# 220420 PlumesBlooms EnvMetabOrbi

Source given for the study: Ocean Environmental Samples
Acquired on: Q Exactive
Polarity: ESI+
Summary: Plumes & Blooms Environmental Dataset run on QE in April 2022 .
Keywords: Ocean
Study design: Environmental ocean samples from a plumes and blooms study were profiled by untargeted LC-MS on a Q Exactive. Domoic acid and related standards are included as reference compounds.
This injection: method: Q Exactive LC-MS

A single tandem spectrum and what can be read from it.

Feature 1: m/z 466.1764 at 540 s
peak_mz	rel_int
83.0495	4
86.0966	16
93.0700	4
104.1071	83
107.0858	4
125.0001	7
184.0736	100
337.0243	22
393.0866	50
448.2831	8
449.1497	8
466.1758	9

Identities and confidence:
1 (466.1764): Formula C28H23N3O4 ([M+H]+), rings plus double bonds: 19. No structure assigned.
Peaks: m/z 83.0495 C5H7O+ | m/z 86.0966 C5H12N+ | m/z 93.0700 C7H9+ | m/z 107.0858 C8H11+ | m/z 184.0736 C9H12O4+• | m/z 393.0866 C24H13N2O4+ loss of C4H11N | m/z 449.1497 C28H21N2O4+ loss of NH3 | m/z 466.1758 precursor
